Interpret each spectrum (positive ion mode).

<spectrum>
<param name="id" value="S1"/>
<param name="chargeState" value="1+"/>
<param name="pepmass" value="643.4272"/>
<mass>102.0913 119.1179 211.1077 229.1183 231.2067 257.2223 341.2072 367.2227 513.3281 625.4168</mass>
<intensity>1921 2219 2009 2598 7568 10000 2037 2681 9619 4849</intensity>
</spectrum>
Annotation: Ion C32H59N4O9+, likely [M+H]+ of C32H58N4O9; structure open. Class: Fatty Acyls. tR 389 s.
Annotated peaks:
  m/z 102.0913 C5H12NO+
  m/z 119.1179 C5H15N2O+
  m/z 211.1077 C10H15N2O3+
  m/z 229.1183 C10H17N2O4+
  m/z 231.2067 C12H27N2O2+
  m/z 257.2223 C14H29N2O2+
  m/z 341.2072 C17H29N2O5+
  m/z 367.2227 C19H31N2O5+
  m/z 513.3281 C25H45N4O7+
  m/z 625.4168 C32H57N4O8+ (H2O lost)

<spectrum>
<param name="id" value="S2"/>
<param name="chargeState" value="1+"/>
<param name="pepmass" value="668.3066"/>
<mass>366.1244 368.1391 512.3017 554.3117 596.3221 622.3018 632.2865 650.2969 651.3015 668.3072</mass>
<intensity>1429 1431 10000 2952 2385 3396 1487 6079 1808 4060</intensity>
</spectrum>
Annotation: Level 4: C36H44F2N3O5P | [M+H]+. tR 387 s.
Annotated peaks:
  m/z 622.3018 C35H43F2N3O3P+ (CH2O2 lost)
  m/z 632.2865 C36H41F2N3O3P+ (2 H2O lost)
  m/z 650.2969 C36H43F2N3O4P+ (H2O lost)
  m/z 668.3072 precursor

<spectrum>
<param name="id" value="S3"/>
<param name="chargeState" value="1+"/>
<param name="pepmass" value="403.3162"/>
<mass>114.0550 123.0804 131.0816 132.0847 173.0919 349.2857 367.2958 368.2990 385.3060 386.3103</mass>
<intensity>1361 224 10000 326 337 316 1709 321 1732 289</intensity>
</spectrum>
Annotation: Ion C21H43N2O5+, likely [M+H]+ of C21H42N2O5; structure open. Class: Carboxylic acids and derivatives. tR 364 s.
Annotated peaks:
  m/z 114.0550 C5H8NO2+
  m/z 131.0816 C5H11N2O2+
  m/z 367.2958 C21H39N2O3+ (2 H2O lost)
  m/z 385.3060 C21H41N2O4+ (H2O lost)

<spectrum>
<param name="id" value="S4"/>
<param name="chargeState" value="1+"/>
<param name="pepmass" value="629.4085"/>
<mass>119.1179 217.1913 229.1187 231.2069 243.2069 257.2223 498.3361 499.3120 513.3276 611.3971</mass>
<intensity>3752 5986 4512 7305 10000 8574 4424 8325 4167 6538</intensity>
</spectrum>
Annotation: Ion C31H57N4O9+, likely [M+H]+ of C31H56N4O9; structure open. Class: Fatty Acyls. tR 394 s.
Annotated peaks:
  m/z 119.1179 C5H15N2O+
  m/z 217.1913 C11H25N2O2+
  m/z 229.1187 C10H17N2O4+
  m/z 231.2069 C12H27N2O2+
  m/z 243.2069 C13H27N2O2+
  m/z 257.2223 C14H29N2O2+
  m/z 499.3120 C24H43N4O7+
  m/z 513.3276 C25H45N4O7+

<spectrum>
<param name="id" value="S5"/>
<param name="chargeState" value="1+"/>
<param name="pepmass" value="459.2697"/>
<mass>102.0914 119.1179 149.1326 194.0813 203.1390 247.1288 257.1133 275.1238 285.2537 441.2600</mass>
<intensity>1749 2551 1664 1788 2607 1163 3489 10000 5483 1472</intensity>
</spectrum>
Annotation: Ion C22H39N2O8+, likely [M+H]+ of C22H38N2O8; structure open. tR 353 s.
Annotated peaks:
  m/z 102.0914 C5H12NO+
  m/z 119.1179 C5H15N2O+
  m/z 149.1326 C11H17+
  m/z 194.0813 C10H12NO3+
  m/z 203.1390 C9H19N2O3+
  m/z 247.1288 C10H19N2O5+
  m/z 257.1133 C11H17N2O5+
  m/z 275.1238 C11H19N2O6+
  m/z 285.2537 C16H33N2O2+
  m/z 441.2600 C22H37N2O7+ (H2O lost)

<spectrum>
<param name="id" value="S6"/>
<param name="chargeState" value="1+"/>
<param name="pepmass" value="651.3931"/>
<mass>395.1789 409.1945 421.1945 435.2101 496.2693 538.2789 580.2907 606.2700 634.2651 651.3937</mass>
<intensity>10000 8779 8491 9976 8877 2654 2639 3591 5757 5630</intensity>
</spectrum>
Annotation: Ion C31H56N4NaO9+, likely [M+Na]+ of C31H56N4O9; structure open. Class: Fatty Acyls. Another ion of the same compound would help confirm this. tR 373 s.

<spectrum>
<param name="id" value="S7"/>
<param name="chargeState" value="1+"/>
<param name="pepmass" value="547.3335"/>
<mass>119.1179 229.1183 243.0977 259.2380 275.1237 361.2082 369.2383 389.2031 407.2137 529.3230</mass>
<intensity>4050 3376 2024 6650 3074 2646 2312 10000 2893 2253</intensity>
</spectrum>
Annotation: Ion C25H47N4O9+, likely [M+H]+ of C25H46N4O9; structure open. Class: Fatty Acyls. tR 355 s.
Annotated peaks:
  m/z 119.1179 C5H15N2O+
  m/z 229.1183 C10H17N2O4+
  m/z 243.0977 C10H15N2O5+
  m/z 259.2380 C14H31N2O2+
  m/z 275.1237 C11H19N2O6+
  m/z 361.2082 C15H29N4O6+
  m/z 369.2383 C19H33N2O5+
  m/z 389.2031 C16H29N4O7+
  m/z 407.2137 C16H31N4O8+
  m/z 529.3230 C25H45N4O8+ (H2O lost)

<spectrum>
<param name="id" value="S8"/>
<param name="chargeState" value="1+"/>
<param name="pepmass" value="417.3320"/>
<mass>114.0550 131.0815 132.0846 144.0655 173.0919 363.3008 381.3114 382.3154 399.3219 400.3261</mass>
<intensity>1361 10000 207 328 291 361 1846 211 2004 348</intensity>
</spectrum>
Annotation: Ion C22H45N2O5+, likely [M+H]+ of C22H44N2O5; structure open. Class: Carboxylic acids and derivatives. tR 384 s.
Annotated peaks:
  m/z 114.0550 C5H8NO2+
  m/z 131.0815 C5H11N2O2+
  m/z 381.3114 C22H41N2O3+ (2 H2O lost)
  m/z 399.3219 C22H43N2O4+ (H2O lost)

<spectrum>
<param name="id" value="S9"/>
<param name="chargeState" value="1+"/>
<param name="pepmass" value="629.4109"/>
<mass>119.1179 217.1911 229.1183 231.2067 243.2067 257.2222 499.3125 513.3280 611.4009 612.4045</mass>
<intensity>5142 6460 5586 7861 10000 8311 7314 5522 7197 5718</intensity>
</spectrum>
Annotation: Ion C31H57N4O9+, likely [M+H]+ of C31H56N4O9; structure open. Class: Fatty Acyls. tR 368 s.
Annotated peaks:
  m/z 119.1179 C5H15N2O+
  m/z 217.1911 C11H25N2O2+
  m/z 229.1183 C10H17N2O4+
  m/z 231.2067 C12H27N2O2+
  m/z 243.2067 C13H27N2O2+
  m/z 257.2222 C14H29N2O2+
  m/z 499.3125 C24H43N4O7+
  m/z 513.3280 C25H45N4O7+
  m/z 611.4009 C31H55N4O8+ (H2O lost)

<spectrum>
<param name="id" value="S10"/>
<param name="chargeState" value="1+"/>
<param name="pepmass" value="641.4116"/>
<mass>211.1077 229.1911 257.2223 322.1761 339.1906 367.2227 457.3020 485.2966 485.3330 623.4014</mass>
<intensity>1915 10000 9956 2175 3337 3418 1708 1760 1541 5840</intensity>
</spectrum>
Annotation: Ion C32H57N4O9+, likely [M+H]+ of C32H56N4O9; structure open. Class: Fatty Acyls. tR 385 s.
Annotated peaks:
  m/z 211.1077 C10H15N2O3+
  m/z 229.1911 C12H25N2O2+
  m/z 257.2223 C14H29N2O2+
  m/z 322.1761 C16H24N3O4+
  m/z 339.1906 C17H27N2O5+
  m/z 367.2227 C19H31N2O5+
  m/z 457.3020 C22H41N4O6+
  m/z 485.2966 C23H41N4O7+
  m/z 485.3330 C24H45N4O6+
  m/z 623.4014 C32H55N4O8+ (H2O lost)

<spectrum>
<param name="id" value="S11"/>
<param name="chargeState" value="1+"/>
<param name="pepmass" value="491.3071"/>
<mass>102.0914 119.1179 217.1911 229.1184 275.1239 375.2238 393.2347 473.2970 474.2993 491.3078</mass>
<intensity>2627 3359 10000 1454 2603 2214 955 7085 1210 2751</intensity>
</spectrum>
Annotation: Ion C22H43N4O8+, likely [M+H]+ of C22H42N4O8; structure open. Class: Fatty Acyls. tR 372 s.
Annotated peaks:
  m/z 102.0914 C5H12NO+
  m/z 119.1179 C5H15N2O+
  m/z 217.1911 C11H25N2O2+
  m/z 229.1184 C10H17N2O4+
  m/z 275.1239 C11H19N2O6+
  m/z 375.2238 C16H31N4O6+
  m/z 393.2347 C16H33N4O7+ (C6H10O lost)
  m/z 473.2970 C22H41N4O7+ (H2O lost)
  m/z 491.3078 precursor

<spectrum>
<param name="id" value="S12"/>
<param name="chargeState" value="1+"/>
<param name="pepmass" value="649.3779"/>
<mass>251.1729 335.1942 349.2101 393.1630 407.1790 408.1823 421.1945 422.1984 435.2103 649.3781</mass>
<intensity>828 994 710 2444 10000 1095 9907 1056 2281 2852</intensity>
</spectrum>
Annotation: No confident match or formula. tR 361 s.

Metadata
Species: Pedobacter sp. CF074
Acquired on: Q Exactive
Study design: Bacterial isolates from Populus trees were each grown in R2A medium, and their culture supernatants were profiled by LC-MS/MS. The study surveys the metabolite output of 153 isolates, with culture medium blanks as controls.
Strain: Pedobacter sp. CF074
Medium: R2A
Extract: methanol-water (1:1)
Material: culture supernatant
Method: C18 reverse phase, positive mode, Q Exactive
Dataset: Populus trees 153 microbial isolates
Accession: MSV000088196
